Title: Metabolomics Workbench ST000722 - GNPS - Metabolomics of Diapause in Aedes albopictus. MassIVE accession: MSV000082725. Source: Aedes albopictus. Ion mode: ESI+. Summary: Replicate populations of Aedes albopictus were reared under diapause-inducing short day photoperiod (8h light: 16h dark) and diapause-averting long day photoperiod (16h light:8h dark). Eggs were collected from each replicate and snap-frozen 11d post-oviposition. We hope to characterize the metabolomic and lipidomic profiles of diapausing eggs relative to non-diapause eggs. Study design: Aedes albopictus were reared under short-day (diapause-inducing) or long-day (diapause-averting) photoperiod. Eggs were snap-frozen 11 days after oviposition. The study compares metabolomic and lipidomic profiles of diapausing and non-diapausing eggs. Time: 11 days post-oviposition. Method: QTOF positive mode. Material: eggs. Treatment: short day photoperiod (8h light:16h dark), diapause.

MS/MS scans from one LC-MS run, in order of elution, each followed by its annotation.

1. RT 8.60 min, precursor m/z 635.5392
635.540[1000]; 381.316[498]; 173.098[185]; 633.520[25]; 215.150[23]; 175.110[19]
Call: No confident match or formula.

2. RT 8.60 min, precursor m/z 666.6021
631.566[1000] (C41H75O4+ (loss of H2O + NH3)); 369.337[712] (C23H45O3+); 666.605[625] (precursor); 337.274[543] (C21H37O3+); 649.579[77] (C41H77O5+ (loss of NH3)); 263.236[46] (C18H31O+)
Call: Head-group and chain ions give diacylglycerol: DG 18:2_20:0, C41H76O5, [M+NH4]+.

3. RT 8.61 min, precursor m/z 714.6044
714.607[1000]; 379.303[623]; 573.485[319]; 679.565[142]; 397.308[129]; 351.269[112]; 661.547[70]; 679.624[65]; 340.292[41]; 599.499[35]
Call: Unassigned.

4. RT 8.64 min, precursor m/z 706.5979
706.598[1000] (precursor); 463.378[451] (C29H51O4+); 465.394[326] (C29H53O4+); 491.408[310] (C31H55O4+); 547.472[78] (C35H63O4+ (loss of C8H17NO2)); 283.226[74] (C17H31O3+); 435.344[71] (C27H47O4+); 489.393[64] (C31H53O4+); 519.442[29] (C33H59O4+ (loss of C10H21NO2)); 407.316[28] (C25H43O4+)
Call: Lipid: TG 40:3 (C43H76O6, [M+NH4]+).

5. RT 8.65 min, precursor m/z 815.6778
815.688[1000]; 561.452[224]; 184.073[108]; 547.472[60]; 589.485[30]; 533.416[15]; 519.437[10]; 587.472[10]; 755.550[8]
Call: No confident match or formula.

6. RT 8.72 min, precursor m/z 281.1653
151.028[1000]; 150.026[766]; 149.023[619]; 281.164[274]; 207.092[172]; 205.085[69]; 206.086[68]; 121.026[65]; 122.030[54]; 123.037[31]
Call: No annotation.

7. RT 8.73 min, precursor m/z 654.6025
619.563[1000] (C40H75O4+ (loss of H2O + NH3)); 654.611[250]; 383.349[232]; 311.258[178] (C19H35O3+); 355.324[122] (C25H41N+•); 339.288[120] (C21H39O3+); 637.570[77]; 381.302[67]; 577.513[60]; 369.333[42]
Call: Lipid: DG 37:1 (C40H76O5, [M+NH4]+).

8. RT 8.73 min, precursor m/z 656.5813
656.582[1000] (precursor); 439.379[410] (C27H51O4+); 383.317[261] (C23H43O4+); 495.438[163] (C31H59O4+ (loss of C8H19NO2)); 411.349[136] (C25H47O4+); 467.407[89] (C29H55O4+ (loss of C10H23NO2)); 523.467[75]; 621.581[57]; 355.280[47]; 579.533[43] (C37H71O4+ (loss of C2H7NO2))
Call: [M+NH4]+ of TG 36:0, C39H74O6 (rule-based lipid annotation). Only the total of carbons and double bonds is known.

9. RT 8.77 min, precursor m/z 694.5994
694.595[1000] (precursor); 579.533[986] (C37H71O4+ (loss of C5H9NO2)); 493.423[435] (C31H57O4+); 423.348[132] (C26H47O4+); 477.391[120] (C30H53O4+); 451.379[112] (C28H51O4+); 677.675[101]; 465.390[100]; 641.662[86]; 395.314[74] (C24H43O4+)
Call: triacylglycerol; TG 39:2; C42H76O6; [M+NH4]+.

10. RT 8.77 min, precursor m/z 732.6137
732.609[1000] (precursor); 491.409[703] (C31H55O4+); 489.394[517] (C31H53O4+); 283.227[125] (C17H31O3+); 517.426[108] (C33H57O4+); 184.073[61]; 591.569[58] (C39H75O3+ (loss of C6H7NO3)); 493.425[49] (C31H57O4+); 461.361[37] (C29H49O4+); 715.587[30] (C45H79O6+ (loss of NH3))
Call: Level 3: TG 42:4 | C45H78O6 | [M+NH4]+.

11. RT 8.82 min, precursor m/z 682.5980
682.596[1000] (precursor); 381.300[884] (C23H41O4+); 605.549[566] (C39H73O4+ (loss of C2H7NO2)); 383.315[542] (C23H43O4+); 439.378[198] (C27H51O4+); 465.393[143] (C29H53O4+); 409.330[76] (C25H45O4+); 577.517[66] (C37H69O4+ (loss of C4H11NO2)); 665.454[49]; 353.268[43] (C21H37O4+)
Call: [M+NH4]+ of TG 38:1, C41H76O6 (rule-based lipid annotation).

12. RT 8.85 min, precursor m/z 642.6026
607.566[1000] (C39H75O4+ (loss of H2O + NH3)); 642.604[278] (precursor); 341.305[219] (C21H41O3+); 369.336[164] (C23H45O3+); 313.274[163] (C19H37O3+); 625.577[45] (C39H77O5+ (loss of NH3))
Call: diacylglycerol; DG 36:0; C39H76O5; [M+NH4]+.

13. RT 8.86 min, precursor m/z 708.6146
465.394[1000] (C29H53O4+); 708.614[744] (precursor); 491.410[394] (C31H55O4+); 437.363[191] (C27H49O4+); 493.426[158] (C31H57O4+); 519.443[95] (C33H59O4+ (loss of C10H23NO2)); 409.331[48] (C25H45O4+); 547.470[46] (C35H63O4+ (loss of C8H19NO2)); 575.503[33]
Call: triacylglycerol; TG 40:2; C43H78O6; [M+NH4]+.

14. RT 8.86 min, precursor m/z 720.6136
720.612[1000] (precursor); 519.440[643] (C33H59O4+); 477.393[479] (C30H53O4+); 491.407[203] (C31H55O4+); 449.361[154] (C28H49O4+); 311.259[53] (C19H35O3+); 579.532[42] (C37H71O4+ (loss of C7H11NO2)); 505.429[31]; 283.226[28] (C17H31O3+); 703.589[21]
Call: Level 3: TG 41:3 | C44H78O6 | [M+NH4]+.

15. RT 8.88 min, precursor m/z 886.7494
573.486[1000] (C37H65O4+); 589.480[913] (C37H65O5+); 615.496[848] (C39H67O5+); 587.461[836]; 601.515[712] (C39H69O4+); 851.714[483] (C55H95O6+ (loss of H2O + NH3)); 869.724[414] (C55H97O7+ (loss of NH3)); 575.503[182] (C37H67O4+); 613.475[136]; 591.496[90] (C37H67O5+)
Call: Ion formula probably C55H100NO7+.

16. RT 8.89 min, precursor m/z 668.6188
633.582[1000] (C41H77O4+ (loss of H2O + NH3)); 369.337[575] (C23H45O3+); 339.290[521] (C21H39O3+); 668.620[299] (precursor); 651.592[94] (C41H79O5+ (loss of NH3)); 397.368[66] (C25H49O3+); 311.259[50] (C19H35O3+)
Call: Head-group and chain ions give diacylglycerol: DG 18:1_20:0, C41H78O5, [M+NH4]+.

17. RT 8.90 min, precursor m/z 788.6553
647.632[1000] (C43H83O3+ (loss of C2H8NO4P)); 184.072[506] (C5H15NO4P+); 603.535[238]; 771.756[102]; 730.544[52]
Call: The ion is C45H91NO7P+. Likely class: Glycerophospholipids. (p = 0.97)

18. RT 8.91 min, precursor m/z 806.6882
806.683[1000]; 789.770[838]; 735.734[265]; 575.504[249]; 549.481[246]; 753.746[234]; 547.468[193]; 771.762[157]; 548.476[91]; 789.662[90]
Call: No annotation.

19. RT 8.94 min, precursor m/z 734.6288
491.409[1000] (C31H55O4+); 734.628[538] (precursor); 519.441[333] (C33H59O4+); 463.379[167] (C29H51O4+); 283.227[65] (C17H31O3+); 493.426[64] (C31H57O4+); 717.604[60] (C45H81O6+ (loss of NH3)); 517.424[45] (C33H57O4+); 209.190[36]
Call: Lipid: TG 42:3 (C45H80O6, [M+NH4]+). Sum composition; the individual chains are not resolved.

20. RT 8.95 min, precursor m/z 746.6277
746.629[1000] (precursor); 517.425[278] (C33H57O4+); 545.456[273] (C35H61O4+); 505.425[225] (C32H57O4+); 605.547[158] (C39H73O4+ (loss of C7H11NO2)); 503.407[126] (C32H55O4+); 311.258[58] (C19H35O3+); 475.377[49] (C30H51O4+); 449.363[42] (C28H49O4+); 729.595[29]
Call: triacylglycerol; TG 43:4; C46H80O6; [M+NH4]+. Sum composition; the individual chains are not resolved.

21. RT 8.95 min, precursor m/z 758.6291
517.425[1000] (C33H57O4+); 617.622[728] (C42H81O2+ (loss of C5H3NO4)); 184.073[616]; 519.444[390]; 515.408[246] (C33H55O4+); 487.377[194] (C31H51O4+); 311.259[127] (C19H35O3+); 741.600[100] (C47H81O6+ (loss of NH3)); 547.473[93] (C35H63O4+); 491.410[71] (C31H55O4+)
Call: Lipid: TG 44:5 (C47H80O6, [M+NH4]+).

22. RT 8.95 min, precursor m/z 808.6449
535.435[1000] (C33H59O5+); 549.484[820] (C35H65O4+); 521.456[632] (C33H61O4+); 537.451[499] (C33H61O5+); 791.775[481]; 791.677[424]; 563.467[388] (C35H63O5+); 519.445[240]; 547.469[234] (C35H63O4+); 551.491[167]
Call: The ion is C51H86NO6+. Likely class: Glycerolipids. (p = 0.91)

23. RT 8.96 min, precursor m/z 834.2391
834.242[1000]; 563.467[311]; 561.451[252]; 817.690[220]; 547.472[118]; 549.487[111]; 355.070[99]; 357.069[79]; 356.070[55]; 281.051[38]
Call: Not annotated.

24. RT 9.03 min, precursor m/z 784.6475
784.642[1000] (precursor); 543.439[183] (C35H59O4+); 643.638[141] (C44H83O2+ (loss of C5H3NO4)); 541.424[104] (C35H57O4+); 465.390[65] (C29H53O4+); 767.614[45] (C49H83O6+ (loss of NH3)); 545.454[43] (C35H61O4+); 519.436[39]; 463.378[35] (C29H51O4+); 184.072[32]
Call: Lipid: TG 46:6 (C49H82O6, [M+NH4]+). Sum composition; the individual chains are not resolved.

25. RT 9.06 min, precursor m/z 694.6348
579.533[1000] (C37H71O4+ (loss of C6H13NO)); 659.596[682] (C43H79O4+ (loss of H2O + NH3)); 694.633[595] (precursor); 397.366[350] (C25H49O3+); 337.273[236] (C21H37O3+); 676.663[57]; 677.606[44] (C43H81O5+ (loss of NH3)); 311.258[43] (C19H35O3+)
Call: Level 3: DG 18:2_22:0 | C43H80O5 | [M+NH4]+. Chain lengths come from the fragments; sn-positions and double-bond positions are open.

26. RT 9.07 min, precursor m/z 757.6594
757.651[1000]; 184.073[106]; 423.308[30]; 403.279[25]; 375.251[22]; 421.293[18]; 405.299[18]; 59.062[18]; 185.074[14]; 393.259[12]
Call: No confident match or formula.

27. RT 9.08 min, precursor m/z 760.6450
519.439[1000] (C33H59O4+); 517.424[588] (C33H57O4+); 760.642[570] (precursor); 489.393[393] (C31H53O4+); 311.258[141] (C19H35O3+); 743.617[132] (C47H83O6+ (loss of NH3)); 283.227[93] (C17H31O3+); 545.457[84] (C35H61O4+); 543.441[77] (C35H59O4+); 189.163[65] (C14H21+)
Call: [M+NH4]+ of TG 44:4, C47H82O6 (rule-based lipid annotation). Only the total of carbons and double bonds is known.

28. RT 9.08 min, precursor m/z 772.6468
772.643[1000] (precursor); 543.437[185] (C35H59O4+); 754.710[108]; 531.441[101] (C34H59O4+); 571.473[50] (C37H63O4+); 184.072[35]; 529.425[29] (C34H57O4+); 755.613[24] (C48H83O6+ (loss of NH3)); 337.273[23] (C21H37O3+); 501.392[20] (C32H53O4+)
Call: triacylglycerol; TG 45:5; C48H82O6; [M+NH4]+.

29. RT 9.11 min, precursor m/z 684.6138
684.612[1000] (precursor); 467.408[693] (C29H55O4+); 439.376[355] (C27H51O4+); 411.347[133] (C25H47O4+); 495.442[110] (C31H59O4+ (loss of C10H23NO2)); 523.473[70] (C33H63O4+ (loss of C8H19NO2)); 649.603[33]; 383.312[29]
Call: Level 3: TG 38:0 | C41H78O6 | [M+NH4]+.

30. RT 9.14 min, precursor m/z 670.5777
365.320[1000] (C27H41+); 670.578[865] (precursor); 381.315[206] (C27H41O+); 653.552[62] (C43H73O4+ (loss of NH3)); 399.326[47] (C27H43O2+); 159.117[30]
Call: C43H76NO4+ fits the precursor and fragments; [M+NH4]+ of C43H72O4. Structure not assigned.
